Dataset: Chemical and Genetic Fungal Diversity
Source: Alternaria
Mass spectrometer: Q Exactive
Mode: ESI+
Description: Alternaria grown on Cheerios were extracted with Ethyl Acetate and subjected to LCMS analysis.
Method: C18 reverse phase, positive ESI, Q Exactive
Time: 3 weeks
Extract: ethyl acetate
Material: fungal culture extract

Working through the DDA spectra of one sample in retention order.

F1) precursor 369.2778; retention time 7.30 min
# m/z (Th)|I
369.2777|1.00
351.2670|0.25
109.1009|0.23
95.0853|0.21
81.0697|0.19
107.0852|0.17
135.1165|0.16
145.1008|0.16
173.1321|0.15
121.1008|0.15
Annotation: Ion formula C25H37O2+; adduct and structure open.
Peak formulas, by exact mass: 81.0697: C6H9+; 95.0853: C7H11+; 107.0852: C8H11+; 109.1009: C8H13+; 121.1008: C9H13+; 135.1165: C10H15+; 145.1008: C11H13+; 173.1321: C13H17+; 351.2670: C25H35O+; 369.2777: C25H37O2+ (precursor)

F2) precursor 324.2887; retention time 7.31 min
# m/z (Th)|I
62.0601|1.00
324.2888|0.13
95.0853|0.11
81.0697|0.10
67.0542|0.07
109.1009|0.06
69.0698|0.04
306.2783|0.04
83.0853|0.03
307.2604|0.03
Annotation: [M+H]+ of NAE 18:2, C20H37NO2.
Peak formulas, by exact mass: 62.0601: C2H8NO+; 67.0542: C5H7+; 69.0698: C5H9+; 81.0697: C6H9+; 95.0853: C7H11+; 109.1009: C8H13+; 324.2888: C20H38NO2+ (precursor)

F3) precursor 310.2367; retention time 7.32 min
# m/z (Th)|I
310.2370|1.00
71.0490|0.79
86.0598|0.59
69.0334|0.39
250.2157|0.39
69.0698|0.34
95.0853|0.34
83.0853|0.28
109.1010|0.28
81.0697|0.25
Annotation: Ion formula C18H32NO3+; adduct and structure open.
Peak formulas, by exact mass: 69.0334: C4H5O+; 69.0698: C5H9+; 71.0490: C4H7O+; 81.0697: C6H9+; 83.0853: C6H11+; 86.0598: C4H8NO+; 95.0853: C7H11+; 109.1010: C8H13+; 250.2157: C16H28NO+; 310.2370: C18H32NO3+ (precursor)

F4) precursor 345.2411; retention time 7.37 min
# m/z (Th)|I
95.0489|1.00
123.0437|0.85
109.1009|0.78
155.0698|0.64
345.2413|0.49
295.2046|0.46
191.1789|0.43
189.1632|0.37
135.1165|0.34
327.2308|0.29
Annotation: Ion formula C22H33O3+; adduct and structure open.
Peak formulas, by exact mass: 95.0489: C6H7O+; 109.1009: C8H13+; 123.0437: C7H7O2+; 135.1165: C10H15+; 155.0698: C8H11O3+; 189.1632: C14H21+; 191.1789: C14H23+; 295.2046: C21H27O+; 327.2308: C22H31O2+; 345.2413: C22H33O3+ (precursor)

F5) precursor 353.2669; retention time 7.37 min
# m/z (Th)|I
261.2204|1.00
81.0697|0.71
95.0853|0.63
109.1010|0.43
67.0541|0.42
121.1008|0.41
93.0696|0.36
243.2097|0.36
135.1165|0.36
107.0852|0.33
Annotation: [M+H]+ of MG 18:3, C21H36O4.
Peak formulas, by exact mass: 67.0541: C5H7+; 81.0697: C6H9+; 93.0696: C7H9+; 95.0853: C7H11+; 107.0852: C8H11+; 109.1010: C8H13+; 121.1008: C9H13+; 135.1165: C10H15+; 243.2097: C18H27+; 261.2204: C18H29O+

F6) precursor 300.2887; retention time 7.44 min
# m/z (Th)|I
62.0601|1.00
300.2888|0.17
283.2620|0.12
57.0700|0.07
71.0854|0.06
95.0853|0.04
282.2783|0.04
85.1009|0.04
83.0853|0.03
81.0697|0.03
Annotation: [M+H]+, C18H37NO2, CCCCCCCCCCCCCCCC(=O)NCCO, Palmitoylethanolamide [level 2] Chain isomers are possible.
Peak formulas, by exact mass: 57.0700: C4H9+; 62.0601: C2H8NO+; 71.0854: C5H11+; 81.0697: C6H9+; 83.0853: C6H11+; 85.1009: C6H13+; 95.0853: C7H11+; 282.2783: C18H36NO+; 283.2620: C18H35O2+; 300.2888: C18H38NO2+ (precursor)

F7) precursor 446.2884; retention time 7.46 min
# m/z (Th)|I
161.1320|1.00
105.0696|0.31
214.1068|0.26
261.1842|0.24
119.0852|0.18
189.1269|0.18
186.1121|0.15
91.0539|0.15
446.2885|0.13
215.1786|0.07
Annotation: Ion formula C26H40NO5+; adduct and structure open.
Peak formulas, by exact mass: 91.0539: C7H7+; 105.0696: C8H9+; 119.0852: C9H11+; 161.1320: C12H17+; 186.1121: C9H16NO3+; 189.1269: C13H17O+; 214.1068: C10H16NO4+; 215.1786: C16H23+; 261.1842: C17H25O2+; 446.2885: C26H40NO5+ (precursor)

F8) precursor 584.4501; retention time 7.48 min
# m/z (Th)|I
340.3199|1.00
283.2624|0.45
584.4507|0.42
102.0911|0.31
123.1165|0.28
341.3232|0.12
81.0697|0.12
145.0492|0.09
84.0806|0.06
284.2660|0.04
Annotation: Ion C33H62NO7+, likely [M+H]+ of C33H61NO7; structure open.
Peak formulas, by exact mass: 81.0697: C6H9+; 84.0806: C5H10N+; 102.0911: C5H12NO+; 123.1165: C9H15+; 145.0492: C6H9O4+; 283.2624: C18H35O2+; 340.3199: C21H42NO2+; 584.4507: C33H62NO7+ (precursor)
Ranked candidates for C33H61NO7 [M+H]+: CCCCCCCCCCCCCCCC(=O)OCCN1C(C)(C)CC(OC(=O)CCC(=O)OCCO)CC1(C)C (in silico) (0.19); other (0.81)

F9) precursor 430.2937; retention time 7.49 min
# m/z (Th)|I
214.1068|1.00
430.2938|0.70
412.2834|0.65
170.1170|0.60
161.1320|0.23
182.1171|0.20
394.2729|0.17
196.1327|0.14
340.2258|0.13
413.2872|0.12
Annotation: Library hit: CCC(C)c1c(O)c(C(=O)C2C3C(C)CC(C)CC3C=CC2C2(C)OC2C)c(O)n1C; C26H39NO4; [M+H]+.
Peak formulas, by exact mass: 161.1320: C12H17+; 170.1170: C9H16NO2+ (*c1c(O)c(C(C)CC)n(C)c1O); 182.1171: C10H16NO2+; 196.1327: C11H18NO2+; 214.1068: C10H16NO4+; 340.2258: C22H30NO2+; 394.2729: C26H36NO2+; 412.2834: C26H38NO3+; 430.2938: C26H40NO4+ (precursor)

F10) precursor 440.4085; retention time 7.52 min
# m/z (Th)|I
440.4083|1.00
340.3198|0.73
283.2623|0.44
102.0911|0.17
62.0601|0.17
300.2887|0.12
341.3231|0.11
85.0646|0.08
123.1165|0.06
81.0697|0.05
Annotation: Ion C27H54NO3+, likely [M+H]+ of C27H53NO3; structure open.
Peak formulas, by exact mass: 62.0601: C2H8NO+; 81.0697: C6H9+; 85.0646: C5H9O+; 102.0911: C5H12NO+; 123.1165: C9H15+; 283.2623: C18H35O2+; 300.2887: C18H38NO2+; 340.3198: C21H42NO2+; 440.4083: C27H54NO3+ (precursor)
Ranked candidates for C27H53NO3 [M+H]+: CCCCCCCCCCCCCCCC(=O)OCCN1C(C)(C)CC(O)CC1(C)C (in silico) (0.20); other (0.80)

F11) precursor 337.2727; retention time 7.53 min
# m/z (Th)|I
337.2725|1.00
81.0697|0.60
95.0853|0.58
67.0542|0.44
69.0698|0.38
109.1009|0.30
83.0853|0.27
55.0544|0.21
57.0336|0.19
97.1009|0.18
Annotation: Ion formula C21H37O3+; adduct and structure open.
Peak formulas, by exact mass: 55.0544: C4H7+; 57.0336: C3H5O+; 67.0542: C5H7+; 69.0698: C5H9+; 81.0697: C6H9+; 83.0853: C6H11+; 95.0853: C7H11+; 97.1009: C7H13+; 109.1009: C8H13+; 337.2725: C21H37O3+ (precursor)

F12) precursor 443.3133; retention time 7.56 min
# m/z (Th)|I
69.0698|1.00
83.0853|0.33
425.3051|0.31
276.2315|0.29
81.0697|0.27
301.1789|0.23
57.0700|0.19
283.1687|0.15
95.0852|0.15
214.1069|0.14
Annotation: Ion formula probably C28H43O4+.
Peak formulas, by exact mass: 57.0700: C4H9+; 69.0698: C5H9+; 81.0697: C6H9+; 83.0853: C6H11+; 95.0852: C7H11+; 283.1687: C19H23O2+; 301.1789: C19H25O3+; 425.3051: C28H41O3+

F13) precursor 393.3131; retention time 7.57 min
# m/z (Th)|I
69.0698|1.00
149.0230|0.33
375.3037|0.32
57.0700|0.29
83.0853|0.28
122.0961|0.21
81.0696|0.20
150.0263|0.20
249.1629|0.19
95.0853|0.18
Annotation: Ion formula C28H41O+; adduct and structure open.
Peak formulas, by exact mass: 57.0700: C4H9+; 69.0698: C5H9+; 81.0696: C6H9+; 83.0853: C6H11+; 95.0853: C7H11+; 249.1629: C19H21+; 375.3037: C28H39+

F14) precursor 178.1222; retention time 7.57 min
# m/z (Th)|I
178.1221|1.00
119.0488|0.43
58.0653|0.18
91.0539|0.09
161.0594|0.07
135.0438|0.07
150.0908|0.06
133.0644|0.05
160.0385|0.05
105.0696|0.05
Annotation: Ion C11H16NO+, likely [M+H]+ of C11H15NO; structure open.
Peak formulas, by exact mass: 58.0653: C3H8N+; 91.0539: C7H7+; 105.0696: C8H9+; 119.0488: C8H7O+; 133.0644: C9H9O+; 150.0908: C9H12NO+; 178.1221: C11H16NO+ (precursor)

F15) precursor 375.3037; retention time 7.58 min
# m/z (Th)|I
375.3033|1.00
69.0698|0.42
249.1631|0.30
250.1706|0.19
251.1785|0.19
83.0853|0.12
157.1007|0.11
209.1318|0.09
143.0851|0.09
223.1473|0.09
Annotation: Ion formula C28H39+; adduct and structure open.
Peak formulas, by exact mass: 69.0698: C5H9+; 83.0853: C6H11+; 143.0851: C11H11+; 157.1007: C12H13+; 209.1318: C16H17+; 223.1473: C17H19+; 249.1631: C19H21+; 250.1706: C19H22+•; 251.1785: C19H23+; 375.3033: C28H39+ (precursor)

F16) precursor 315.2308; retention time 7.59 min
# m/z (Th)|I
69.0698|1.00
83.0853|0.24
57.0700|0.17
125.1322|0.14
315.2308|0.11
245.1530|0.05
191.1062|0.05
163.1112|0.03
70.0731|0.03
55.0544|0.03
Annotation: Ion formula C21H31O2+; adduct and structure open.
Peak formulas, by exact mass: 57.0700: C4H9+; 69.0698: C5H9+; 83.0853: C6H11+; 125.1322: C9H17+; 191.1062: C12H15O2+; 245.1530: C16H21O2+; 315.2308: C21H31O2+ (precursor)

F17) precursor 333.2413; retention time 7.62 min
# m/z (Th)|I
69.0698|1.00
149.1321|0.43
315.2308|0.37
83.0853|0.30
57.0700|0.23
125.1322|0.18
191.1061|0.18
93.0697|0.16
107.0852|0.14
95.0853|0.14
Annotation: Ion C21H33O3+, likely [M+H]+ of C21H32O3; structure open.
Peak formulas, by exact mass: 57.0700: C4H9+; 69.0698: C5H9+; 83.0853: C6H11+; 93.0697: C7H9+; 95.0853: C7H11+; 107.0852: C8H11+; 125.1322: C9H17+; 149.1321: C11H17+; 191.1061: C12H15O2+; 315.2308: C21H31O2+
Ranked candidates for C21H32O3 [M+H]+: Demethylincisterol A3, CC(C)C(C)C=CC(C)C1CCC2C3=CC(=O)OC3(O)CCC21C (0.33); Camphosterol A, CC(C=CC(C)C1CCC2C3=CC(=O)OC3CCC21C)C(C)CO (0.12); Fusariumin C, CCC(C)C(C)C=CC(C)C1CCC2=C(C(=O)O)C(=O)CCC21C (0.05); Fusosteride A, CC(C)C(C)C=CC(C)C1CCC2=C(CC(=O)O)C(=O)CCC21C (0.05); other (0.45)

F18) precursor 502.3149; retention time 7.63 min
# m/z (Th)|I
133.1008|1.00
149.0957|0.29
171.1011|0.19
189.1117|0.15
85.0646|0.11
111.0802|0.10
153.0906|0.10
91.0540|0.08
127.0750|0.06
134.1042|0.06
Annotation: Level 3: C29H40O6 | [M+NH4]+ | CCCc1ccc(C2OC(C(O)CO)C3OC(c4ccc(CCC)cc4)OC(CCC)C3O2)cc1 or isomer.
Peak formulas, by exact mass: 85.0646: C5H9O+; 91.0540: C7H7+; 133.1008: C10H13+; 149.0957: C10H13O+; 153.0906: C9H13O2+; 171.1011: C9H15O3+; 189.1117: C9H17O4+

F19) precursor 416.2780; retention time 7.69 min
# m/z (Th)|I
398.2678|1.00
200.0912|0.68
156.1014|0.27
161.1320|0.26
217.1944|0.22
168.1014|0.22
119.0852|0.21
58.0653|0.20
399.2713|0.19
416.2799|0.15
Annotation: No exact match. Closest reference: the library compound, CCC(C)c1c(O)c(C(=O)C2C3C(C)CC(C)CC3C=CC2C2(C)OC2C)c(O)n1C ([M+H]+ 430.2952), shifted by -14.0157 (-CH2). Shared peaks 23, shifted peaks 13. Likely C25H37NO4, observed as [M+H]+. Most simply one CH2 fewer (demethylated form or lower homolog), position undetermined. The link is tentative.
Peak formulas, by exact mass: 119.0852: C9H11+; 156.1014: C8H14NO2+; 161.1320: C12H17+; 168.1014: C9H14NO2+; 200.0912: C9H14NO4+; 217.1944: C16H25+; 398.2678: C25H36NO3+; 416.2799: C25H38NO4+ (precursor)

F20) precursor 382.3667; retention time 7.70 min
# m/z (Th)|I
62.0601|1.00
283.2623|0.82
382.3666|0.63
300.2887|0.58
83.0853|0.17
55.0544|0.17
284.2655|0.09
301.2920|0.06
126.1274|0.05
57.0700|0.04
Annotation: Fragments are those of a N-acylethanolamine. Mass fits NAE 22:1, C24H47NO2, as [M+H]+. Double-bond position and branching are not determined.
Peak formulas, by exact mass: 55.0544: C4H7+; 62.0601: C2H8NO+; 83.0853: C6H11+; 126.1274: C8H16N+; 283.2623: C18H35O2+; 300.2887: C18H38NO2+; 382.3666: C24H48NO2+ (precursor)

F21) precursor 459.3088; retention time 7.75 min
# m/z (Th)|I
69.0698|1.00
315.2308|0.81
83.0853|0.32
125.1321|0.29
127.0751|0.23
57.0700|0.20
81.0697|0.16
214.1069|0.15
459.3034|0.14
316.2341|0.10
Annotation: Ion formula C28H43O5+; adduct and structure open. Class: Prenol lipids.
Peak formulas, by exact mass: 57.0700: C4H9+; 69.0698: C5H9+; 81.0697: C6H9+; 83.0853: C6H11+; 125.1321: C9H17+; 127.0751: C7H11O2+; 315.2308: C21H31O2+

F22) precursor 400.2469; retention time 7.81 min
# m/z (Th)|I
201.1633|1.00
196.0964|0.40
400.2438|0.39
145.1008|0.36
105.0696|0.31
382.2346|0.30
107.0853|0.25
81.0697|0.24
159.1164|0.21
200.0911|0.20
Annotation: Ion C24H34NO4+, likely [M+H]+ of C24H33NO4; structure open.
Peak formulas, by exact mass: 81.0697: C6H9+; 105.0696: C8H9+; 107.0853: C8H11+; 145.1008: C11H13+; 159.1164: C12H15+; 196.0964: C10H14NO3+; 200.0911: C9H14NO4+; 201.1633: C15H21+; 400.2438: C24H34NO4+ (precursor)
Ranked candidates for C24H33NO4 [M+H]+: CC=CC=CC1C=CC2CC(C)CCC2C1(C)C(=O)C1C(=O)NC(C(C)O)C1=O (0.17); CC=CC=CC1C=CC2CC(C)CCC2C1(C)C(=O)C1=C(O)C(CO)N(C)C1=O (in silico) (0.07); other (0.76)

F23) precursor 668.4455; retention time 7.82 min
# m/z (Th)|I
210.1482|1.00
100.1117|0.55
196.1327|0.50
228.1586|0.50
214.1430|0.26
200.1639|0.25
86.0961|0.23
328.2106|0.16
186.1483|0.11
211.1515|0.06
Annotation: Ion formula C35H62N3O9+; adduct and structure open.
Peak formulas, by exact mass: 86.0961: C5H12N+; 100.1117: C6H14N+; 186.1483: C10H20NO2+; 196.1327: C11H18NO2+; 200.1639: C11H22NO2+; 210.1482: C12H20NO2+; 214.1430: C11H20NO3+; 228.1586: C12H22NO3+; 328.2106: C17H30NO5+

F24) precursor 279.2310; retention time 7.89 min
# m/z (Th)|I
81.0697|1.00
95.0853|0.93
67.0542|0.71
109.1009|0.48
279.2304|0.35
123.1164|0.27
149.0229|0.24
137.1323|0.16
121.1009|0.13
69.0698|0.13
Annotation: Ion formula C18H31O2+; adduct and structure open.
Peak formulas, by exact mass: 67.0542: C5H7+; 69.0698: C5H9+; 81.0697: C6H9+; 95.0853: C7H11+; 109.1009: C8H13+; 121.1009: C9H13+; 123.1164: C9H15+; 137.1323: C10H17+; 279.2304: C18H31O2+ (precursor)

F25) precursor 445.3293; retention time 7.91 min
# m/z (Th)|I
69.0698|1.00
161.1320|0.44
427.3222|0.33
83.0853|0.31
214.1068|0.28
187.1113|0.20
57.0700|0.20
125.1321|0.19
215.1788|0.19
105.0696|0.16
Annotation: Ion formula C28H45O4+; adduct and structure open.
Peak formulas, by exact mass: 57.0700: C4H9+; 69.0698: C5H9+; 83.0853: C6H11+; 105.0696: C8H9+; 125.1321: C9H17+; 161.1320: C12H17+; 187.1113: C13H15O+; 215.1788: C16H23+
Ranked candidates for C28H44O4 [M+H]+: CC(C)C(C)C=CC(C)C1CCC2C1(C)CCC1C23OOC2(CC(O)CCC12C)C1OC13 (0.08); CC(C)C(C)C=CC(C)C1CCC2C1(C)CCC1C23OOC2(C=C3O)CC(O)CCC12C (0.03); other (0.89)

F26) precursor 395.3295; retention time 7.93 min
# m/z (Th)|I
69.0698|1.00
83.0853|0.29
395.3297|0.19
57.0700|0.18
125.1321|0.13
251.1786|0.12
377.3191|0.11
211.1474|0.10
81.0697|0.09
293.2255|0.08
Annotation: Ion formula C28H43O+; adduct and structure open.
Peak formulas, by exact mass: 57.0700: C4H9+; 69.0698: C5H9+; 81.0697: C6H9+; 83.0853: C6H11+; 125.1321: C9H17+; 211.1474: C16H19+; 251.1786: C19H23+; 293.2255: C22H29+; 377.3191: C28H41+; 395.3297: C28H43O+ (precursor)

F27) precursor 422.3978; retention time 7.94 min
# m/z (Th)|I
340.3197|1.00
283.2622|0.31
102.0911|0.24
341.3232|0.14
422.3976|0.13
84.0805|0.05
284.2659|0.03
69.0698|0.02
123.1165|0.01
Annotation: Ion formula C27H52NO2+; adduct and structure open.
Peak formulas, by exact mass: 84.0805: C5H10N+; 102.0911: C5H12NO+; 283.2622: C18H35O2+; 340.3197: C21H42NO2+; 422.3976: C27H52NO2+ (precursor)

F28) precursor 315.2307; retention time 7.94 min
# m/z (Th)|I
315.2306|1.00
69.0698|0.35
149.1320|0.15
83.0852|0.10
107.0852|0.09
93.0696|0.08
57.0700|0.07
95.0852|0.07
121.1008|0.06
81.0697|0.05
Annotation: Ion formula C21H31O2+; adduct and structure open.
Peak formulas, by exact mass: 57.0700: C4H9+; 69.0698: C5H9+; 81.0697: C6H9+; 83.0852: C6H11+; 93.0696: C7H9+; 95.0852: C7H11+; 107.0852: C8H11+; 121.1008: C9H13+; 149.1320: C11H17+; 315.2306: C21H31O2+ (precursor)

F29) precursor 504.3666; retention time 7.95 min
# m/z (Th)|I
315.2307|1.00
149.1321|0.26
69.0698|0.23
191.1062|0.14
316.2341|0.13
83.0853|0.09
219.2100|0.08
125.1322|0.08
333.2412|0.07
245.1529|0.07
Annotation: Ion formula C30H50NO5+; adduct and structure open.
Peak formulas, by exact mass: 69.0698: C5H9+; 83.0853: C6H11+; 125.1322: C9H17+; 149.1321: C11H17+; 191.1062: C12H15O2+; 219.2100: C16H27+; 245.1529: C16H21O2+; 315.2307: C21H31O2+; 333.2412: C21H33O3+

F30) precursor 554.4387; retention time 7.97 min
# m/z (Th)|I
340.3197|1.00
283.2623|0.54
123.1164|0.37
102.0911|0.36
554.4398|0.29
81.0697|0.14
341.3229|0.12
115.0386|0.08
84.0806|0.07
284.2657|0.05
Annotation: Ion formula C32H60NO6+; adduct and structure open.
Peak formulas, by exact mass: 81.0697: C6H9+; 84.0806: C5H10N+; 102.0911: C5H12NO+; 115.0386: C5H7O3+; 123.1164: C9H15+; 283.2623: C18H35O2+; 340.3197: C21H42NO2+; 554.4398: C32H60NO6+ (precursor)
